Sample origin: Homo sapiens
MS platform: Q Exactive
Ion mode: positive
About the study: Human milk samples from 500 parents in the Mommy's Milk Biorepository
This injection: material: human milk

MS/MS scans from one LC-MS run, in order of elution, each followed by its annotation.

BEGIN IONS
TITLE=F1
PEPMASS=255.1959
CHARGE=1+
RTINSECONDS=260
69.0703 37 C5H9+
81.0702 30 C6H9+
95.0857 77 C7H11+
107.0856 56 C8H11+
109.1013 91 C8H13+
121.1013 73 C9H13+
135.1169 40 C10H15+
137.0963 46 C9H13O+
161.1326 31 C12H17+
177.1640 37
179.1432 31 C12H19O+
191.1796 77 C14H23+
219.1745 45 C15H23O+
237.1853 100 C15H25O2+
END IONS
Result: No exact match. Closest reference: 8-hydroxy-8-(3-octyloxiran-2-yl)octanoic acid, CCCCCCCCC1OC1C(O)CCCCCCC(=O)O ([M+H-H2O]+ 297.2424), shifted by -42.0470 (-C3H6). 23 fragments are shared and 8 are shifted. Ion formula C15H27O3+. Treat the relationship as a lead only.

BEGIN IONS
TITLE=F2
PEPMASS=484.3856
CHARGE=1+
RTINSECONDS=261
83.0858 13 C6H11+
89.0598 100 C4H9O2+
91.8903 22
91.8933 12
97.1012 9 C7H13+
111.1171 11 C8H15+
133.0860 70 C6H13O3+
151.0969 18 C6H15O4+
177.1124 25 C8H17O4+
195.1228 10 C8H19O5+
239.1493 8 C10H23O6+
272.0356 7
283.1755 69 C12H27O7+
284.1791 14
END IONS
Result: C24H54NO8+; most likely C24H50O8 as [M+NH4]+. No structure assigned. Estimated probability 0.94.
Structure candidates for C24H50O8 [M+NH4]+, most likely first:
0.26 OCCCCCCCCCCCCOCCOCCOCCOCCOCCOCCO
0.06 CCCCCCCCCCC(O)COCCOCCOCCOCCOCCOCCO
0.68 none of these

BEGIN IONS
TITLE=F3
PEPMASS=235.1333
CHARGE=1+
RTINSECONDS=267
57.0704 100 C4H9+
58.0738 6
73.0287 9 C3H5O2+
90.9766 5
93.0699 4 C7H9+
107.0705 4
151.0757 6 C9H11O2+
161.0598 6 C10H9O2+
179.0704 64 C10H11O3+
180.0739 7
188.0917 5
217.0978 4
217.1224 12 C14H17O2+
235.1332 85 C14H19O3+ precursor
END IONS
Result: C14H19O3+; most likely C14H18O3 as [M+H]+. No structure assigned. Estimated probability 0.92.
Structure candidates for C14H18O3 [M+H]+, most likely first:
0.09 7-tert-butyl-5,8-dihydroxy-3,4-dihydro-2H-naphthalen-1-one, CC(C)(C)c1cc(O)c2c(c1O)C(=O)CCC2
0.04 1-(3-acetyl-5-tert-butyl-2-hydroxyphenyl)ethanone, CC(=O)c1cc(C(C)(C)C)cc(C(C)=O)c1O
0.04 CC(C)(C)c1cc(C(=O)O)c(O)c2c1CCC2
0.83 none of these

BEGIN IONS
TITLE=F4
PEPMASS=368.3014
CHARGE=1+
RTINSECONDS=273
57.0704 19 C4H9+
69.0703 5 C5H9+
71.0859 30 C5H11+
74.0968 10
89.0598 100 C4H9O2+
91.0545 6 C7H7+
91.8907 9
100.0758 6
133.0860 52 C6H13O3+
177.1118 7 C8H17O4+
187.0767 5
239.1487 19 C10H23O6+
250.8471 5
351.2743 17 C18H39O6+
END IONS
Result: C18H42NO6+; most likely C18H38O6 as [M+NH4]+. No structure assigned. Estimated probability 0.96.
Structure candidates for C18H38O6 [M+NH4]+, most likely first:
0.29 3,6,9,12,15-Pentaoxatricosan-1-ol, CCCCCCCCOCCOCCOCCOCCOCCO
0.11 CCC(C)CCCCOCCOCCOCCOCCOCCO
0.60 none of these

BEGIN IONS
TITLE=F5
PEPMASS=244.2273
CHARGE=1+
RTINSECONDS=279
69.0703 46 C5H9+
81.0700 19 C6H9+
83.0857 75 C6H11+
95.0856 76 C7H11+
107.0856 27 C8H11+
109.1013 75 C8H13+
121.1013 59 C9H13+
123.1169 35 C9H15+
135.1170 48
149.1326 49 C11H17+
151.1483 81 C11H19+
191.1795 100 C14H23+
192.1829 20
227.2007 74 C14H27O2+
END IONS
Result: The ion is C14H30NO2+. Estimated probability 1.00.

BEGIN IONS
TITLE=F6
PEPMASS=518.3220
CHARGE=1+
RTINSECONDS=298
57.0704 9 C4H9+
71.0860 6 C5H11+
81.0701 4
85.1013 4 C6H13+
86.0966 37 C5H12N+
95.0856 7 C7H11+
104.1071 31 C5H14NO+
125.0000 4
146.9819 58 C2H5NaO4P+
184.0735 100
313.2741 23 C19H37O3+
314.2770 5
459.2481 12 C21H41NaO7P+
518.3229 5 C24H50NNaO7P+ precursor
END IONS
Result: The ion is C24H50NNaO7P+. Estimated probability 1.00.

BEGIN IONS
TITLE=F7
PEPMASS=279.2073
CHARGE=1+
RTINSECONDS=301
57.0704 9 C4H9+
67.0546 3
73.0400 4
80.9480 12
81.0701 4 C6H9+
82.9451 5
95.0856 7 C7H11+
109.1014 3
123.1170 4
133.0649 33 C9H9O+
149.0237 10
163.1118 10 C11H15O+
219.1746 100 C15H23O+
220.1781 18
END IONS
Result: C16H27N2O2+; most likely C16H26N2O2 as [M+H]+. No structure assigned. Estimated probability 0.96.
Structure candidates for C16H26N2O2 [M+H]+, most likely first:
0.33 (3,5-ditert-butyl-4-hydroxyphenyl)methylurea, CC(C)(C)c1cc(CNC(N)=O)cc(C(C)(C)C)c1O
0.05 CN(Cc1cc(C(C)(C)C)c(O)c(C(C)(C)C)c1)N=O (in silico)
0.62 none of these

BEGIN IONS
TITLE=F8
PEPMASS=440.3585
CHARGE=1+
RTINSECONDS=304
70.9254 3
71.0860 4 C5H11+
87.0442 6 C4H7O2+
89.0598 100 C4H9O2+
90.9768 13
114.0041 4
133.0859 42 C6H13O3+
134.0893 6
158.9641 4
177.1125 14 C8H17O4+
180.2125 5
195.1230 7 C8H19O5+
283.1757 43 C12H27O7+
436.6926 5
END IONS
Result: C22H50NO7+; most likely C22H46O7 as [M+NH4]+. No structure assigned. Estimated probability 0.96.
Structure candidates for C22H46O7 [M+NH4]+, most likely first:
0.10 CCCCCCCCC(C)OCCOCCOCCOCCOCCOCCO (in silico)
0.08 CCCCCC(CCCC)OCCOCCOCCOCCOCCOCCO
0.06 CCCCCCC(CCC)OCCOCCOCCOCCOCCOCCO
0.04 CCCCCCCCCCOCCOCCOCCOCCOCCOCCO
0.04 CCCCCCCC(CC)OCCOCCOCCOCCOCCOCCO (in silico)
0.68 none of these

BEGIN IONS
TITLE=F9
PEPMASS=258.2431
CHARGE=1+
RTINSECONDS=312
57.0704 22 C4H9+
62.0605 17 C2H8NO+
71.0858 9 C5H11+
72.0447 15 C3H6NO+
85.1014 5 C6H13+
109.1013 7 C8H13+
123.1167 6 C9H15+
125.0709 7
212.2376 6 C14H30N+
230.2480 100 C14H32NO+
231.2513 14
240.2325 32 C15H30NO+
241.2170 6 C15H29O2+
258.2431 92 C15H32NO2+ precursor
END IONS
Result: The ion is C15H32NO2+. Estimated probability 1.00.

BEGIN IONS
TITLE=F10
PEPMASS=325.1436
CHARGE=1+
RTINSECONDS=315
62.0606 14
74.0967 6
83.0858 6 C6H11+
91.0390 5 C3H7O3+
165.0699 7 C13H9+
176.1068 6
179.0856 100 C14H11+
180.0891 15
205.0650 21 C15H9O+
207.1171 38 C16H15+
208.1204 10
223.0757 7 C15H11O2+
251.1070 10 C17H15O2+
309.2788 7
END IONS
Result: C20H21O4+; most likely C20H20O4 as [M+H]+. No structure assigned. Estimated probability 0.94.
Structure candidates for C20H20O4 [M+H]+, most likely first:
0.30 ethyl 9-(2-ethoxy-2-oxoethyl)fluorene-9-carboxylate, CCOC(=O)CC1(C(=O)OCC)c2ccccc2-c2ccccc21
0.08 CCOC(=O)C1(C(=O)OCC)Cc2ccccc2-c2ccccc21 (in silico)
0.07 diethyl 2-(9H-fluoren-9-yl)propanedioate, CCOC(=O)C(C(=O)OCC)C1c2ccccc2-c2ccccc21
0.55 none of these

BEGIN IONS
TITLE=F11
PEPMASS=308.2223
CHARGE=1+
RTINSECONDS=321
57.0704 15 C4H9+
69.0703 14 C5H9+
81.0701 14 C6H9+
83.0857 11 C6H11+
85.0649 10 C5H9O+
89.0598 22
90.9767 12
95.0856 34 C7H11+
109.1013 100 C8H13+
121.1012 14 C9H13+
123.1171 11 C9H15+
137.1327 10 C10H17+
149.1327 22 C11H17+
151.1482 12 C11H19+
END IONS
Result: The ion is C18H30NO3+. Estimated probability 0.98.

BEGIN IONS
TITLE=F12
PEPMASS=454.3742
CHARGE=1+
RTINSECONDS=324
89.0598 100 C4H9O2+
90.0632 6
91.8911 4
133.0861 59 C6H13O3+
134.0893 4
149.0234 4
177.1123 12 C8H17O4+
195.1231 3
239.1491 3
283.1754 37 C12H27O7+
284.1788 7
END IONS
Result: C23H52NO7+; most likely C23H48O7 as [M+NH4]+. No structure assigned. Estimated probability 0.96.
Structure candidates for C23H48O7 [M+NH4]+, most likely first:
0.13 CCCCCCCCCCCOCCOCCOCCOCCOCCOCCO
0.11 CCCCCCCCCC(C)OCCOCCOCCOCCOCCOCCO (in silico)
0.03 CCCCCCC(CCCC)OCCOCCOCCOCCOCCOCCO
0.03 CCCCCCCCC(CC)OCCOCCOCCOCCOCCOCCO (in silico)
0.70 none of these

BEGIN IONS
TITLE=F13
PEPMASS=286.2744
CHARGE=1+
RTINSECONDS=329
69.0703 59 C5H9+
81.0702 22 C6H9+
83.0857 25 C6H11+
95.0856 48 C7H11+
109.1013 100 C8H13+
111.1169 26 C8H15+
123.1169 75 C9H15+
127.1117 30 C8H15O+
137.1327 52 C10H17+
149.1327 22 C11H17+
163.1480 24
191.1796 26 C14H23+
233.2270 27 C17H29+
269.2478 57 C17H33O2+
END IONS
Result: C17H36NO2+; most likely C17H32O2 as [M+NH4]+. No structure assigned. Estimated probability 0.96.

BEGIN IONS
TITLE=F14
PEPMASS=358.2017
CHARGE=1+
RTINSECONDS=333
74.0968 7
85.0286 8 C4H5O2+
91.0544 50 C7H7+
91.8923 4
95.0856 6 C7H11+
97.1015 4 C7H13+
105.0337 33 C7H5O+
109.1013 5 C8H13+
123.1171 6 C9H15+
127.0394 4 C6H7O3+
145.0495 8 C6H9O4+
149.0235 38 C8H5O3+
150.0272 4
163.0755 100 C10H11O2+
END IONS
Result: Best ion formula, uncertain: C21H28NO4+. Estimated probability 0.75.

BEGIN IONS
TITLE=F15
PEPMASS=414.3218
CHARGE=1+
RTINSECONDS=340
57.0704 9 C4H9+
71.0859 22 C5H11+
85.1013 12 C6H13+
89.0598 26
95.0492 7 C6H7O+
106.0652 14
109.1010 5 C8H13+
121.0648 33 C8H9O+
132.0446 5
133.0860 13
150.0551 100 C8H8NO2+
165.0913 13 C10H13O2+
271.1539 14 C14H23O5+
305.1135 7
END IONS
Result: The ion is C23H44NO5+. Estimated probability 0.95.

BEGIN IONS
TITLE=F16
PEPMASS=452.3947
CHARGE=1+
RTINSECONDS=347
74.0967 8
87.0443 10 C4H7O2+
89.0599 73
95.0858 6 C7H11+
133.0861 55
149.0234 25
151.0969 5 C6H15O4+
177.1124 8
239.1492 100 C10H23O6+
240.1527 12
339.2903 9 C21H39O3+
369.1913 5
385.1779 21
386.9126 5
END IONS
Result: C24H54NO6+; most likely C24H50O6 as [M+NH4]+. No structure assigned. Estimated probability 0.93.
Structure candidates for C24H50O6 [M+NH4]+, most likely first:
0.30 CCCCCCCCCCCCCCOCCOCCOCCOCCOCCO
0.06 CCCCCCCCCCCCC(C)OCCOCCOCCOCCOCCO (in silico)
0.03 CCCCCCCCCCCC(CC)OCCOCCOCCOCCOCCO (in silico)
0.61 none of these

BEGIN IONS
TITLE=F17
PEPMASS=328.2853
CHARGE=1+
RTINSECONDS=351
57.0705 23 C4H9+
69.0703 35 C5H9+
81.0702 44 C6H9+
83.0857 49 C6H11+
95.0856 46 C7H11+
97.1013 40 C7H13+
109.1013 24 C8H13+
121.1012 41 C9H13+
135.1169 38 C10H15+
149.1327 22 C11H17+
237.2210 21 C16H29O+
247.2424 26 C18H31+
265.2528 28 C18H33O+
282.2795 100 C18H36NO+
END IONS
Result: The ion is C19H38NO3+. Estimated probability 1.00.

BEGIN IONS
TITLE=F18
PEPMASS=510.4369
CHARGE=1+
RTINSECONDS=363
57.0704 3
69.0702 4
71.0859 4 C5H11+
89.0598 100
91.8908 4
133.0860 69
177.1121 19
239.1486 4
283.1755 69 C12H27O7+
284.1786 7
327.2019 9
369.3359 13
370.3406 8
475.6615 3
END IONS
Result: C27H60NO7+; most likely C27H56O7 as [M+NH4]+. No structure assigned. Estimated probability 0.93.
Structure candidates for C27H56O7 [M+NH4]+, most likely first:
0.36 CCCCCCCCCCCCCCCOCCOCCOCCOCCOCCOCCO
0.07 CCCCCCCCCCCCCC(C)OCCOCCOCCOCCOCCOCCO (in silico)
0.57 none of these

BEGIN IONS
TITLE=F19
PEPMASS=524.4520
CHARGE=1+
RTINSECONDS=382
66.9564 5
89.0599 100
91.8923 6
133.0860 84
166.1070 5 C6H16NO4+
177.1123 15
184.0734 7
283.1756 60 C12H27O7+
284.1787 11
292.8994 6
327.2016 26
348.8890 6
356.2331 7
END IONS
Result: C28H62NO7+; most likely C28H58O7 as [M+NH4]+. No structure assigned. Estimated probability 0.91.
Structure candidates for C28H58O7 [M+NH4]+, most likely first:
0.45 CCCCCCCCCCCCCCCCOCCOCCOCCOCCOCCOCCO
0.04 CCCCCCCCCCCCCCC(C)OCCOCCOCCOCCOCCOCCO (in silico)
0.51 none of these

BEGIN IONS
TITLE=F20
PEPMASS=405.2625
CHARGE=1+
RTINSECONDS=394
57.0704 22 C4H9+
71.0495 5 C4H7O+
71.0859 21 C5H11+
74.0967 5
109.1013 9 C8H13+
123.0805 5 C8H11O+
127.1118 19 C8H15O+
149.0235 100 C8H5O3+
167.0338 6 C8H7O4+
168.8287 5
253.7822 5
290.1829 5
358.3094 7
401.3965 5
END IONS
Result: The ion is C24H37O5+. Likely class: Benzene and substituted derivatives. Estimated probability 0.93.

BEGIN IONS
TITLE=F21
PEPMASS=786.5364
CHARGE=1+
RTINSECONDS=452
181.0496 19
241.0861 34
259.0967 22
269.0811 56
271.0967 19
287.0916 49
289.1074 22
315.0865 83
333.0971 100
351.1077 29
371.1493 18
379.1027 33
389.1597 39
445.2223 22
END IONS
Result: No confident match or formula.

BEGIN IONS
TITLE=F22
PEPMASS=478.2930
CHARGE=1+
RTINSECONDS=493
67.0546 11 C5H7+
69.0703 16 C5H9+
81.0701 18 C6H9+
83.0858 18 C6H11+
91.8916 38
95.0857 18 C7H11+
97.1014 9 C7H13+
109.1013 12 C8H13+
121.1013 8 C9H13+
278.8446 8
337.2741 100 C21H37O3+
338.2775 28
339.2891 27 C21H39O3+
438.3466 17
END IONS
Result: Level 3: LPE 18:2 | C23H44NO7P | [M+H]+. The chain is known only by its carbons and double bonds.
